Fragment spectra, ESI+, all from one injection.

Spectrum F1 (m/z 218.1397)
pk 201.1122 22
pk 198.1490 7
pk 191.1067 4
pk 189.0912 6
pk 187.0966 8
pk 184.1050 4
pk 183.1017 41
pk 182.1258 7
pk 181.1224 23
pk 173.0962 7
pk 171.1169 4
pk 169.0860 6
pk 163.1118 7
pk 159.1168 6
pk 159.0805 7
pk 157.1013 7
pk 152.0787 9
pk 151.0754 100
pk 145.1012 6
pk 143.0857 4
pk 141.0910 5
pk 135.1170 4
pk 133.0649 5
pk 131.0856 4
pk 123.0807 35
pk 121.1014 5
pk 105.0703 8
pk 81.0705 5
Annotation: Ion C10H20NO4+, likely [M+NH4]+ of C10H16O4; structure open. It comes off at 5.8 min.
Ranked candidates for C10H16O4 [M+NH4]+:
  methyl 5-(5-oxooxolan-2-yl)pentanoate, COC(=O)CCCCC1CCC(=O)O1, p=0.10
  something else, p=0.90
Peaks:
  81.0705 C6H9+
  105.0703 C8H9+
  123.0807 C8H11O+ loss of C2H9NO3
  133.0649 C9H9O+ loss of CH11NO3
  141.0910 C8H13O2+ loss of C2H7NO2
  151.0754 C9H11O2+ loss of CH9NO2
  169.0860 C9H13O3+ loss of CH7NO
  183.1017 C10H15O3+ loss of H2O + NH3
  187.0966 C9H15O4+ loss of CH5N
  201.1122 C10H17O4+ loss of NH3

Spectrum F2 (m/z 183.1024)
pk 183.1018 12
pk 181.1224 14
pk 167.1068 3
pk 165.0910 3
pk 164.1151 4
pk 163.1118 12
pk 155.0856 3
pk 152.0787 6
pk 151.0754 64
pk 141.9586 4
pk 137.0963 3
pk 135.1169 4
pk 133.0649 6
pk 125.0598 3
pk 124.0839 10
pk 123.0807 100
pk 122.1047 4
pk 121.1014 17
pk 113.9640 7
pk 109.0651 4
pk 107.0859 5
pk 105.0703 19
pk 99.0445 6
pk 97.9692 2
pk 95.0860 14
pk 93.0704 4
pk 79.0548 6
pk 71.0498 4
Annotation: Composition C10H15O3+; not identified further. Possibly formed in the source. It comes off at 5.8 min.
Peaks:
  71.0498 C4H7O+
  79.0548 C6H7+
  93.0704 C7H9+ loss of C3H6O3
  95.0860 C7H11+ loss of C3H4O3
  99.0445 C5H7O2+ loss of C5H8O
  105.0703 C8H9+ loss of C2H6O3
  107.0859 C8H11+ loss of C2H4O3
  109.0651 C7H9O+ loss of C3H6O2
  123.0807 C8H11O+ loss of C2H4O2
  133.0649 C9H9O+ loss of CH6O2
  151.0754 C9H11O2+ loss of CH4O
  183.1018 C10H15O3+ (precursor)

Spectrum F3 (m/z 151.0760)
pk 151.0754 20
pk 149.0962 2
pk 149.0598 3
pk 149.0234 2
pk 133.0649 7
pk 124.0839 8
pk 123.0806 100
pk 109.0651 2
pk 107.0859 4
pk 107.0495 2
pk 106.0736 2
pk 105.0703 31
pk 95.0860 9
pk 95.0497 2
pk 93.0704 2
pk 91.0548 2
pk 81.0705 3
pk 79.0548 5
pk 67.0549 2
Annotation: Composition C9H11O2+; not identified further. It comes off at 5.8 min.
Peaks:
  79.0548 C6H7+ loss of C3H4O2
  95.0860 C7H11+ loss of C2O2
  105.0703 C8H9+ loss of CH2O2
  123.0806 C8H11O+ loss of CO
  133.0649 C9H9O+ loss of H2O
  151.0754 C9H11O2+ (precursor)

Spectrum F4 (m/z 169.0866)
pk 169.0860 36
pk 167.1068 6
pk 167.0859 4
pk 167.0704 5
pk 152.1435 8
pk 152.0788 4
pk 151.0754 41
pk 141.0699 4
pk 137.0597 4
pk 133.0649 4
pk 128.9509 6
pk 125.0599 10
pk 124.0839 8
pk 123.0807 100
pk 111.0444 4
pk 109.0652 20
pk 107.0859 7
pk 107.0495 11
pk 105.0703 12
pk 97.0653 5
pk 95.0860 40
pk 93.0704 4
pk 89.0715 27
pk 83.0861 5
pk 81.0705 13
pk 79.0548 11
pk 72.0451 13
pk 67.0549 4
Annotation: Composition C9H13O3+; not identified further. It comes off at 5.8 min.
Peaks:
  79.0548 C6H7+ loss of C3H6O3
  81.0705 C6H9+ loss of C3H4O3
  83.0861 C6H11+ loss of C3H2O3
  93.0704 C7H9+ loss of C2H4O3
  95.0860 C7H11+ loss of C2H2O3
  97.0653 C6H9O+ loss of C3H4O2
  105.0703 C8H9+ loss of CH2O2 + H2O
  107.0495 C7H7O+ loss of C2H6O2
  107.0859 C8H11+ loss of CH2O3
  109.0652 C7H9O+ loss of C2H4O2
  123.0807 C8H11O+ loss of CH2O2
  125.0599 C7H9O2+ loss of C2H4O
  133.0649 C9H9O+ loss of 2 H2O
  137.0597 C8H9O2+ loss of CH4O
  151.0754 C9H11O2+ loss of H2O
  169.0860 C9H13O3+ (precursor)

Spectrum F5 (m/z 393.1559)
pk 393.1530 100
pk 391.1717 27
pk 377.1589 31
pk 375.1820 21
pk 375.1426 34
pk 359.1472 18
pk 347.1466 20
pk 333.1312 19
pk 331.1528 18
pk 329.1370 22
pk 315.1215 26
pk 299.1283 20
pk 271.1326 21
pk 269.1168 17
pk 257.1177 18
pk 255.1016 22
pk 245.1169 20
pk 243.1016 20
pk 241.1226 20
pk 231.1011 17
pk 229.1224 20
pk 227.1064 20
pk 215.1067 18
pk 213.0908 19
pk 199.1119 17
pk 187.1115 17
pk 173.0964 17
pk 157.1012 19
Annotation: Ion C20H25O8+, likely [M+H]+ of C20H24O8; structure open. It comes off at 5.9 min.
Peaks:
  157.1012 C12H13+
  173.0964 C12H13O+
  187.1115 C13H15O+
  199.1119 C14H15O+
  213.0908 C14H13O2+
  215.1067 C14H15O2+
  227.1064 C15H15O2+
  229.1224 C15H17O2+
  231.1011 C14H15O3+
  241.1226 C16H17O2+
  243.1016 C15H15O3+
  245.1169 C15H17O3+
  255.1016 C16H15O3+
  257.1177 C16H17O3+
  269.1168 C17H17O3+
  271.1326 C17H19O3+
  299.1283 C18H19O4+ loss of C2H6O4
  331.1528 C19H23O5+ loss of CH2O3
  375.1426 C20H23O7+ loss of H2O
  393.1530 C20H25O8+ (precursor)

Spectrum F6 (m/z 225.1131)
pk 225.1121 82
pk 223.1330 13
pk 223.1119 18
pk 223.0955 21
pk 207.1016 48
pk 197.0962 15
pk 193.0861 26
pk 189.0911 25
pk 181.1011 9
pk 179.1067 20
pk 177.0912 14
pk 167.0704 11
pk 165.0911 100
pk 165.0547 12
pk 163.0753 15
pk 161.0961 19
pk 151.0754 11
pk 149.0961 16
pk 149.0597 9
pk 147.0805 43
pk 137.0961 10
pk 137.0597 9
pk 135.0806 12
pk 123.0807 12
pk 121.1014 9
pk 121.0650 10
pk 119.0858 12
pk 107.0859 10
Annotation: Composition C12H17O4+; not identified further. It comes off at 5.9 min.
Peaks:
  107.0859 C8H11+
  119.0858 C9H11+
  121.0650 C8H9O+
  123.0807 C8H11O+
  135.0806 C9H11O+ loss of C3H6O3
  137.0597 C8H9O2+ loss of C4H8O2
  137.0961 C9H13O+ loss of C3H4O3
  147.0805 C10H11O+ loss of C2H6O3
  149.0597 C9H9O2+ loss of C3H8O2
  149.0961 C10H13O+ loss of C2H4O3
  151.0754 C9H11O2+ loss of C3H6O2
  161.0961 C11H13O+ loss of CH2O2 + H2O
  163.0753 C10H11O2+ loss of C2H6O2
  165.0547 C9H9O3+ loss of C3H8O
  165.0911 C10H13O2+ loss of C2H4O2
  167.0704 C9H11O3+ loss of C3H6O
  177.0912 C11H13O2+ loss of CH4O2
  179.1067 C11H15O2+ loss of CH2O2
  189.0911 C12H13O2+ loss of 2 H2O
  193.0861 C11H13O3+ loss of CH4O
  207.1016 C12H15O3+ loss of H2O
  225.1121 C12H17O4+ (precursor)

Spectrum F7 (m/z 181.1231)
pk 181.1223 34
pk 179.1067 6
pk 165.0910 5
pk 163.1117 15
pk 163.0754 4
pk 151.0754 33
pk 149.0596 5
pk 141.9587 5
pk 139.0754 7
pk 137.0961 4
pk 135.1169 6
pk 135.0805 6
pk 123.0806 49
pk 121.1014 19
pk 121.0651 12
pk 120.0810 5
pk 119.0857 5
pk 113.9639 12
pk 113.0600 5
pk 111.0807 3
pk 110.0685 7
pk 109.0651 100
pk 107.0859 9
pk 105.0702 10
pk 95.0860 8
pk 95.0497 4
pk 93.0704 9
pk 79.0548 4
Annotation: Composition C11H17O2+; not identified further. It comes off at 5.9 min.
Peaks:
  79.0548 C6H7+
  93.0704 C7H9+ loss of C4H8O2
  95.0497 C6H7O+ loss of C5H10O
  95.0860 C7H11+ loss of C4H6O2
  105.0702 C8H9+ loss of C3H8O2
  107.0859 C8H11+ loss of C3H6O2
  109.0651 C7H9O+ loss of C4H8O
  113.0600 C6H9O2+ loss of C5H8
  119.0857 C9H11+ loss of C2H6O2
  121.0651 C8H9O+ loss of C3H8O
  123.0806 C8H11O+ loss of C3H6O
  135.0805 C9H11O+ loss of C2H6O
  135.1169 C10H15+ loss of CH2O2
  137.0961 C9H13O+ loss of C2H4O
  139.0754 C8H11O2+ loss of C3H6
  151.0754 C9H11O2+ loss of C2H6
  163.1117 C11H15O+ loss of H2O
  165.0910 C10H13O2+ loss of CH4
  181.1223 C11H17O2+ (precursor)

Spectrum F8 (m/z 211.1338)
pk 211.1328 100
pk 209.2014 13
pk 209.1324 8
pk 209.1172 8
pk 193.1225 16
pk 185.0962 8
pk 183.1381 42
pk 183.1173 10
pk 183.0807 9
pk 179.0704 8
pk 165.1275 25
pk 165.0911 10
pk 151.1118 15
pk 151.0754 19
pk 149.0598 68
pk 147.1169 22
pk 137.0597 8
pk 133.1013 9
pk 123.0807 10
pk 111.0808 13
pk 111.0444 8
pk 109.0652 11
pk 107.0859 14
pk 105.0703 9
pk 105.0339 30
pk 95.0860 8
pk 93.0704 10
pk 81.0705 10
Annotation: Composition C12H19O3+; not identified further. It comes off at 5.9 min.
Peaks:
  81.0705 C6H9+
  93.0704 C7H9+
  95.0860 C7H11+
  105.0339 C7H5O+
  105.0703 C8H9+
  107.0859 C8H11+
  109.0652 C7H9O+
  111.0444 C6H7O2+
  111.0808 C7H11O+
  123.0807 C8H11O+ loss of C4H8O2
  133.1013 C10H13+ loss of C2H6O3
  137.0597 C8H9O2+ loss of C4H10O
  147.1169 C11H15+ loss of CH2O2 + H2O
  149.0598 C9H9O2+ loss of C3H10O
  151.0754 C9H11O2+ loss of C3H8O
  151.1118 C10H15O+ loss of C2H4O2
  165.0911 C10H13O2+ loss of C2H6O
  165.1275 C11H17O+ loss of CH2O2
  183.1381 C11H19O2+ loss of CO
  193.1225 C12H17O2+ loss of H2O
  211.1328 C12H19O3+ (precursor)

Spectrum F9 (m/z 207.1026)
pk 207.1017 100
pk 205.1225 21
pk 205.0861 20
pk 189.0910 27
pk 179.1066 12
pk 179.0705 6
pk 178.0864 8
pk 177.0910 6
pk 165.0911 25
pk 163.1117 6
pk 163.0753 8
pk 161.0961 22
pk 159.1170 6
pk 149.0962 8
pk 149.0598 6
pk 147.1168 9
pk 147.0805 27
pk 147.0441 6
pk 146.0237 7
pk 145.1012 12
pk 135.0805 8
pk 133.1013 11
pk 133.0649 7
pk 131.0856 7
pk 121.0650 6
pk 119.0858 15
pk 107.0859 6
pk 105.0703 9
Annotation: Composition C12H15O3+; not identified further. It comes off at 5.9 min.
Peaks:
  105.0703 C8H9+
  107.0859 C8H11+
  119.0858 C9H11+ loss of C3H4O3
  121.0650 C8H9O+ loss of C4H6O2
  131.0856 C10H11+ loss of C2H4O3
  133.0649 C9H9O+ loss of C3H6O2
  133.1013 C10H13+ loss of C2H2O3
  135.0805 C9H11O+ loss of C3H4O2
  145.1012 C11H13+ loss of CH2O3
  147.0441 C9H7O2+ loss of C3H8O
  147.0805 C10H11O+ loss of C2H4O2
  149.0598 C9H9O2+ loss of C3H6O
  149.0962 C10H13O+ loss of C2H2O2
  161.0961 C11H13O+ loss of CH2O2
  163.0753 C10H11O2+ loss of C2H4O
  163.1117 C11H15O+ loss of CO2
  165.0911 C10H13O2+ loss of C2H2O
  177.0910 C11H13O2+ loss of CH2O
  179.0705 C10H11O3+ loss of C2H4
  179.1066 C11H15O2+ loss of CO
  189.0910 C12H13O2+ loss of H2O
  207.1017 C12H15O3+ (precursor)

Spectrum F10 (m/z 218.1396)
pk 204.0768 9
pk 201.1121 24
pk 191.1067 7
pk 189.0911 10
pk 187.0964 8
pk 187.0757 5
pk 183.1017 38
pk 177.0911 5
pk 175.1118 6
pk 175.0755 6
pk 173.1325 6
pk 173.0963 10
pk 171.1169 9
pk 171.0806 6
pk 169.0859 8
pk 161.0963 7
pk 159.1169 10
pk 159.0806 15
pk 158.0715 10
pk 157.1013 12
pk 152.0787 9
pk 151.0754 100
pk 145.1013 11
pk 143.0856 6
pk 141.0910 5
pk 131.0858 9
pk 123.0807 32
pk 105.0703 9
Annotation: Ion C10H20NO4+, likely [M+NH4]+ of C10H16O4; structure open. It comes off at 5.9 min.
Ranked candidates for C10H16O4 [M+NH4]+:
  methyl 5-(5-oxooxolan-2-yl)pentanoate, COC(=O)CCCCC1CCC(=O)O1, p=0.10
  something else, p=0.90
Peaks:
  105.0703 C8H9+
  123.0807 C8H11O+ loss of C2H9NO3
  141.0910 C8H13O2+ loss of C2H7NO2
  151.0754 C9H11O2+ loss of CH9NO2
  169.0859 C9H13O3+ loss of CH7NO
  183.1017 C10H15O3+ loss of H2O + NH3
  187.0964 C9H15O4+ loss of CH5N
  201.1121 C10H17O4+ loss of NH3

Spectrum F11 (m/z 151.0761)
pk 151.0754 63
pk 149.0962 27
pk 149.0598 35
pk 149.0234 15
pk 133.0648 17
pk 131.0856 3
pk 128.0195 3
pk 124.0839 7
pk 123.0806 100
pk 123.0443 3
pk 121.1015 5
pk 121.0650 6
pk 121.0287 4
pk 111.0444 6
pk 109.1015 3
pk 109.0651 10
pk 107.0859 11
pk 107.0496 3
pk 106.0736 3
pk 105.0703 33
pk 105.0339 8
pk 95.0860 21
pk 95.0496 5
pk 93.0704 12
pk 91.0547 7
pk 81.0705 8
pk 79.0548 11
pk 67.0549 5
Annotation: Composition C9H11O2+; not identified further. It comes off at 5.9 min.
Peaks:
  67.0549 C5H7+ loss of C4H4O2
  79.0548 C6H7+ loss of C3H4O2
  81.0705 C6H9+ loss of C3H2O2
  91.0547 C7H7+ loss of C2H4O2
  93.0704 C7H9+ loss of C2H2O2
  95.0496 C6H7O+ loss of C3H4O
  95.0860 C7H11+ loss of C2O2
  105.0339 C7H5O+ loss of C2H6O
  105.0703 C8H9+ loss of CH2O2
  107.0859 C8H11+ loss of CO2
  109.0651 C7H9O+ loss of C2H2O
  111.0444 C6H7O2+ loss of C3H4
  121.0650 C8H9O+ loss of CH2O
  123.0806 C8H11O+ loss of CO
  133.0648 C9H9O+ loss of H2O
  151.0754 C9H11O2+ (precursor)

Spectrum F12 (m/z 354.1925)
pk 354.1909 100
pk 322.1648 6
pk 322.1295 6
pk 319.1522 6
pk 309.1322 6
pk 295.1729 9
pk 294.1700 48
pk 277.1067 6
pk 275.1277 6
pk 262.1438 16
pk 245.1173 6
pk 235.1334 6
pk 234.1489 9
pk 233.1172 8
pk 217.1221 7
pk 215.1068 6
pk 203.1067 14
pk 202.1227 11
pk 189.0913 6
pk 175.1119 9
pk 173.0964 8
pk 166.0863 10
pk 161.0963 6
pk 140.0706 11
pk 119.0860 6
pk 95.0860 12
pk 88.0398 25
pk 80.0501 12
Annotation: Composition C18H28NO6+; not identified further. It comes off at 5.9 min.
Peaks:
  80.0501 C5H6N+
  88.0398 C3H6NO2+
  95.0860 C7H11+
  119.0860 C9H11+
  140.0706 C7H10NO2+
  161.0963 C11H13O+
  166.0863 C9H12NO2+
  173.0964 C12H13O+
  175.1119 C12H15O+
  189.0913 C12H13O2+
  202.1227 C13H16NO+
  203.1067 C13H15O2+
  217.1221 C14H17O2+
  233.1172 C14H17O3+
  234.1489 C14H20NO2+
  235.1334 C14H19O3+
  245.1173 C15H17O3+
  262.1438 C15H20NO3+ loss of C3H8O3
  275.1277 C16H19O4+ loss of C2H9NO2
  277.1067 C15H17O5+ loss of C3H11NO
  294.1700 C16H24NO4+ loss of C2H4O2
  309.1322 C16H21O6+ loss of C2H7N
  322.1648 C17H24NO5+ loss of CH4O
  354.1909 C18H28NO6+ (precursor)

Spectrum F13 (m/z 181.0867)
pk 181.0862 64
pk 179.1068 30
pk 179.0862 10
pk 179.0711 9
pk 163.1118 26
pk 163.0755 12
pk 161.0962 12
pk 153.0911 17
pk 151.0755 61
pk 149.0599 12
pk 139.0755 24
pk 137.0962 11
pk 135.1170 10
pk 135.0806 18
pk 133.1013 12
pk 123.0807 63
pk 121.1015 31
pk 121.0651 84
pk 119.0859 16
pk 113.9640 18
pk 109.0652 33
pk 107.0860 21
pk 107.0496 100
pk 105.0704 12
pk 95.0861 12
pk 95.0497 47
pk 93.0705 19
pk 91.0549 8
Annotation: Composition C10H13O3+; not identified further. It comes off at 5.9 min.
Peaks:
  91.0549 C7H7+ loss of C3H6O3
  93.0705 C7H9+ loss of C3H4O3
  95.0497 C6H7O+ loss of C4H6O2
  95.0861 C7H11+ loss of C3H2O3
  105.0704 C8H9+ loss of C2H4O3
  107.0496 C7H7O+ loss of C3H6O2
  107.0860 C8H11+ loss of C2H2O3
  109.0652 C7H9O+ loss of C3H4O2
  119.0859 C9H11+ loss of CH2O3
  121.0651 C8H9O+ loss of C2H4O2
  123.0807 C8H11O+ loss of C2H2O2
  135.0806 C9H11O+ loss of CH2O2
  137.0962 C9H13O+ loss of CO2
  139.0755 C8H11O2+ loss of C2H2O
  149.0599 C9H9O2+ loss of CH4O
  151.0755 C9H11O2+ loss of CH2O
  153.0911 C9H13O2+ loss of CO
  163.0755 C10H11O2+ loss of H2O
  181.0862 C10H13O3+ (precursor)

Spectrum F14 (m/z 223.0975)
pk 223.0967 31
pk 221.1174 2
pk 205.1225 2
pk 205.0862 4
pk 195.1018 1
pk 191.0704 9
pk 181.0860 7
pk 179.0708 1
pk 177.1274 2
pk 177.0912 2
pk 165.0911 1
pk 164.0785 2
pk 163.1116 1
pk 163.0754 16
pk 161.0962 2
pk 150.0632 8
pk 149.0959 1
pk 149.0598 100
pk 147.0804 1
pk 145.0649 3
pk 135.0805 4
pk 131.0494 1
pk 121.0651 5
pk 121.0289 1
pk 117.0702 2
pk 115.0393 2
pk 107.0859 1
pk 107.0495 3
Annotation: Composition C12H15O4+; not identified further. It comes off at 5.9 min.
Peaks:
  121.0651 C8H9O+
  149.0598 C9H9O2+ loss of C3H6O2
  163.0754 C10H11O2+ loss of C2H4O2
  181.0860 C10H13O3+ loss of C2H2O
  191.0704 C11H11O3+ loss of CH4O
  205.0862 C12H13O3+ loss of H2O
  223.0967 C12H15O4+ (precursor)

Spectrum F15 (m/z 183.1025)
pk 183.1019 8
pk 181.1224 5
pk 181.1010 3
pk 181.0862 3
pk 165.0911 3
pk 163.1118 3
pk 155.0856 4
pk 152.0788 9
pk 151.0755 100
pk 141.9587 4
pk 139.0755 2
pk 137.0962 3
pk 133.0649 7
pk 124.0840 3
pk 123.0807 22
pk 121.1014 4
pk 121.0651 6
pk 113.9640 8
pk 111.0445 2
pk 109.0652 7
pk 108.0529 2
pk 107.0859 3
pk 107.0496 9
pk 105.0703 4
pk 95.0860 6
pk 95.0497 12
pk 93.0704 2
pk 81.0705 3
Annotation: Composition C10H15O3+; not identified further. Possibly formed in the source. It comes off at 5.9 min.
Peaks:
  95.0497 C6H7O+ loss of C4H8O2
  95.0860 C7H11+ loss of C3H4O3
  105.0703 C8H9+ loss of C2H6O3
  107.0496 C7H7O+ loss of C3H8O2
  109.0652 C7H9O+ loss of C3H6O2
  121.0651 C8H9O+ loss of C2H6O2
  123.0807 C8H11O+ loss of C2H4O2
  133.0649 C9H9O+ loss of CH6O2
  151.0755 C9H11O2+ loss of CH4O
  183.1019 C10H15O3+ (precursor)

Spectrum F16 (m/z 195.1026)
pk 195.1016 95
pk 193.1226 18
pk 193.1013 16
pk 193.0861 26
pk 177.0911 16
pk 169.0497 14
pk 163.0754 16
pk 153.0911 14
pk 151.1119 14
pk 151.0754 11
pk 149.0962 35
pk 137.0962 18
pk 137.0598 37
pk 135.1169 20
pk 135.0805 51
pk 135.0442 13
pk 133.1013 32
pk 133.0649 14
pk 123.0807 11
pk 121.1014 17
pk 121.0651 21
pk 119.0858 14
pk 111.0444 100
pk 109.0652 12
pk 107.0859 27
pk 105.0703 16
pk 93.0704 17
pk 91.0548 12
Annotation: Composition C11H15O3+; not identified further. It comes off at 5.9 min.
Peaks:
  91.0548 C7H7+
  93.0704 C7H9+
  105.0703 C8H9+ loss of C3H6O3
  107.0859 C8H11+ loss of C3H4O3
  109.0652 C7H9O+ loss of C4H6O2
  111.0444 C6H7O2+ loss of C5H8O
  119.0858 C9H11+ loss of C2H4O3
  121.0651 C8H9O+ loss of C3H6O2
  123.0807 C8H11O+ loss of C3H4O2
  133.0649 C9H9O+ loss of C2H6O2
  133.1013 C10H13+ loss of CH2O3
  135.0442 C8H7O2+ loss of C3H8O
  135.0805 C9H11O+ loss of C2H4O2
  137.0598 C8H9O2+ loss of C3H6O
  137.0962 C9H13O+ loss of C2H2O2
  149.0962 C10H13O+ loss of CH2O2
  151.0754 C9H11O2+ loss of C2H4O
  151.1119 C10H15O+ loss of CO2
  153.0911 C9H13O2+ loss of C2H2O
  163.0754 C10H11O2+ loss of CH4O
  177.0911 C11H13O2+ loss of H2O
  195.1016 C11H15O3+ (precursor)

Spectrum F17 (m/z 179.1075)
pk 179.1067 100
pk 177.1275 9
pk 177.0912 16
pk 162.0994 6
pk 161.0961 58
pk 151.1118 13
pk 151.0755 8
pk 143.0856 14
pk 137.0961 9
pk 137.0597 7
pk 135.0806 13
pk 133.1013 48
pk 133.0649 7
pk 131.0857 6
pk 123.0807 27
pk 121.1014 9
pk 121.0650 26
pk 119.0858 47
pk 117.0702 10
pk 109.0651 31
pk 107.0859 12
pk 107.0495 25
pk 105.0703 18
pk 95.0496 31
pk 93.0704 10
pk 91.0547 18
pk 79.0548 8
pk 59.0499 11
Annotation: Composition C11H15O2+; not identified further. It comes off at 6.0 min.
Peaks:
  59.0499 C3H7O+
  79.0548 C6H7+
  91.0547 C7H7+ loss of C4H8O2
  93.0704 C7H9+ loss of C4H6O2
  95.0496 C6H7O+ loss of C5H8O
  105.0703 C8H9+ loss of C3H6O2
  107.0495 C7H7O+ loss of C4H8O
  107.0859 C8H11+ loss of C3H4O2
  109.0651 C7H9O+ loss of C4H6O
  117.0702 C9H9+ loss of C2H6O2
  119.0858 C9H11+ loss of C2H4O2
  121.0650 C8H9O+ loss of C3H6O
  123.0807 C8H11O+ loss of C3H4O
  131.0857 C10H11+ loss of CH4O2
  133.0649 C9H9O+ loss of C2H6O
  133.1013 C10H13+ loss of CH2O2
  135.0806 C9H11O+ loss of C2H4O
  137.0597 C8H9O2+ loss of C3H6
  137.0961 C9H13O+ loss of C2H2O
  143.0856 C11H11+ loss of 2 H2O
  151.0755 C9H11O2+ loss of C2H4
  151.1118 C10H15O+ loss of CO
  161.0961 C11H13O+ loss of H2O
  179.1067 C11H15O2+ (precursor)

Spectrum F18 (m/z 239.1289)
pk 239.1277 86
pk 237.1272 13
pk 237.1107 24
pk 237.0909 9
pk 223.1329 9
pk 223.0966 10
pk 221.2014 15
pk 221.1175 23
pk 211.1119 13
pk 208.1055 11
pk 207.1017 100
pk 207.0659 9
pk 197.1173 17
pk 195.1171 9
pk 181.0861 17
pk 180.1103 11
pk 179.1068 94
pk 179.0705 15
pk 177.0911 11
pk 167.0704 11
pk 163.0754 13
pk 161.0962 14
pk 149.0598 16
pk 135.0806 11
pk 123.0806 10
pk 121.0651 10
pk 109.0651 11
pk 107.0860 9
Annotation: Ion C13H19O4+, likely [M+H]+ of C13H18O4; structure open. It comes off at 6.0 min.
Peaks:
  107.0860 C8H11+
  109.0651 C7H9O+
  121.0651 C8H9O+
  123.0806 C8H11O+
  135.0806 C9H11O+
  149.0598 C9H9O2+ loss of C4H10O2
  161.0962 C11H13O+ loss of C2H6O3
  163.0754 C10H11O2+ loss of C3H8O2
  167.0704 C9H11O3+ loss of C4H8O
  177.0911 C11H13O2+ loss of C2H6O2
  179.0705 C10H11O3+ loss of C3H8O
  179.1068 C11H15O2+ loss of C2H4O2
  181.0861 C10H13O3+ loss of C3H6O
  197.1173 C11H17O3+ loss of C2H2O
  207.1017 C12H15O3+ loss of CH4O
  221.1175 C13H17O3+ loss of H2O
  223.0966 C12H15O4+ loss of CH4
  239.1277 C13H19O4+ (precursor)

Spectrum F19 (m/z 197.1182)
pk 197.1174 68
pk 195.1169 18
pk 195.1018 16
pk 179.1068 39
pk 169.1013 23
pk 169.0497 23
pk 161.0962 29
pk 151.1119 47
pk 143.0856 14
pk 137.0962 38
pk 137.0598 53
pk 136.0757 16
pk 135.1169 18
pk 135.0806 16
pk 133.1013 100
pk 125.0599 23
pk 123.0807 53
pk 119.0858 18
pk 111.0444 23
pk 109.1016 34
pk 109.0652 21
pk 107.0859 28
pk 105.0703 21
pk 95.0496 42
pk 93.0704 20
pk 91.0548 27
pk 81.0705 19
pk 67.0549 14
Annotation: Composition C11H17O3+; not identified further. It comes off at 6.0 min.
Peaks:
  67.0549 C5H7+
  81.0705 C6H9+
  91.0548 C7H7+
  93.0704 C7H9+
  95.0496 C6H7O+
  105.0703 C8H9+ loss of C3H8O3
  107.0859 C8H11+ loss of C3H6O3
  109.0652 C7H9O+ loss of C4H8O2
  109.1016 C8H13+ loss of C3H4O3
  111.0444 C6H7O2+ loss of C5H10O
  119.0858 C9H11+ loss of C2H6O3
  123.0807 C8H11O+ loss of C3H6O2
  125.0599 C7H9O2+ loss of C4H8O
  133.1013 C10H13+ loss of CH2O2 + H2O
  135.0806 C9H11O+ loss of C2H6O2
  135.1169 C10H15+ loss of CH2O3
  137.0598 C8H9O2+ loss of C3H8O
  137.0962 C9H13O+ loss of C2H4O2
  143.0856 C11H11+ loss of 3 H2O
  151.1119 C10H15O+ loss of CH2O2
  161.0962 C11H13O+ loss of 2 H2O
  179.1068 C11H15O2+ loss of H2O
  197.1174 C11H17O3+ (precursor)

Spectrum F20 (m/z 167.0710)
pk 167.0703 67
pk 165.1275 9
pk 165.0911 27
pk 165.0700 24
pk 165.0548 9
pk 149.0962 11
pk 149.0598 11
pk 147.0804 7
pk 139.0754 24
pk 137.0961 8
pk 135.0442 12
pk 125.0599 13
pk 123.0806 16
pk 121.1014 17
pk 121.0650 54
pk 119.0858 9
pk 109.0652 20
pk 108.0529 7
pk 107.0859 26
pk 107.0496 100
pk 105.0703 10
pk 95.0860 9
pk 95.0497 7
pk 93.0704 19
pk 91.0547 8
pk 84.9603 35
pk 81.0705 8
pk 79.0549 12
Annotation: Composition C9H11O3+; not identified further. It comes off at 6.0 min.
Peaks:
  79.0549 C6H7+ loss of C3H4O3
  81.0705 C6H9+ loss of C3H2O3
  91.0547 C7H7+ loss of C2H4O3
  93.0704 C7H9+ loss of C2H2O3
  95.0497 C6H7O+ loss of C3H4O2
  95.0860 C7H11+ loss of C2O3
  105.0703 C8H9+ loss of CH2O3
  107.0496 C7H7O+ loss of C2H4O2
  109.0652 C7H9O+ loss of C2H2O2
  121.0650 C8H9O+ loss of CH2O2
  123.0806 C8H11O+ loss of CO2
  125.0599 C7H9O2+ loss of C2H2O
  135.0442 C8H7O2+ loss of CH4O
  139.0754 C8H11O2+ loss of CO
  149.0598 C9H9O2+ loss of H2O
  167.0703 C9H11O3+ (precursor)

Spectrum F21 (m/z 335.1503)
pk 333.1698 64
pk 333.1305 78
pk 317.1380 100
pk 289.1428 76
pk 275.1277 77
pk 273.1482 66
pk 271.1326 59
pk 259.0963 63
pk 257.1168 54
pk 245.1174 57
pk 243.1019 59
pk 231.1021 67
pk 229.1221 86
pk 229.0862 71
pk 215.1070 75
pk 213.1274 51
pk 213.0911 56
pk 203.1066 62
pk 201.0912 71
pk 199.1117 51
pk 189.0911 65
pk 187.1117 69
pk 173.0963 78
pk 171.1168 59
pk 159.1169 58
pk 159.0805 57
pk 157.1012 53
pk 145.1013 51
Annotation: Unassigned. It comes off at 6.0 min.

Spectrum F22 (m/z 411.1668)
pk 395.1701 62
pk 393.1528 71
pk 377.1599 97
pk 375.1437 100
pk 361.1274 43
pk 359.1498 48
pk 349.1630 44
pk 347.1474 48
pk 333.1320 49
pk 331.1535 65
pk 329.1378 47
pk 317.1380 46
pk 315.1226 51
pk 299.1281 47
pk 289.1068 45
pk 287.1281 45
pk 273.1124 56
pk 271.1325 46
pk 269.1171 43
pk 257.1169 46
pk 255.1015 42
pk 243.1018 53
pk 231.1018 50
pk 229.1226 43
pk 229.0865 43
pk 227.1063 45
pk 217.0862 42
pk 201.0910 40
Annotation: Ion C20H27O9+, likely [M+H]+ of C20H26O9; structure open. It comes off at 6.0 min.
Peaks:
  201.0910 C13H13O2+
  217.0862 C13H13O3+
  227.1063 C15H15O2+
  229.0865 C14H13O3+
  229.1226 C15H17O2+
  231.1018 C14H15O3+
  243.1018 C15H15O3+
  257.1169 C16H17O3+
  269.1171 C17H17O3+
  271.1325 C17H19O3+
  273.1124 C16H17O4+
  287.1281 C17H19O4+
  289.1068 C16H17O5+
  299.1281 C18H19O4+
  315.1226 C18H19O5+ loss of C2H8O4
  317.1380 C18H21O5+ loss of C2H6O4
  329.1378 C19H21O5+ loss of CH6O4
  331.1535 C19H23O5+ loss of CH4O4
  333.1320 C18H21O6+ loss of C2H6O3
  361.1274 C19H21O7+ loss of CH6O2
  375.1437 C20H23O7+ loss of 2 H2O

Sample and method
Listed for the study as a whole: Synechococcus, environmental samples
Instrument: Q Exactive HF-X
Preparation in this study: Solid-phase extracted (PPL) marine DOM samples; LC-MS/MS on Q Exactive HF-X, positive ionisation, MS2 acquisition.
Study design: Interlaboratory comparison of LC-MS analysis of marine dissolved organic matter and algal extracts. Runs are replicate injections of DOM samples and blanks from one lab in positive mode.
Method: positive mode, MS2, Q Exactive HF-X
Project: DOM Interlab-LCMS 2021 - lab 18
Keywords: DOM, Interlab LCMS
Repository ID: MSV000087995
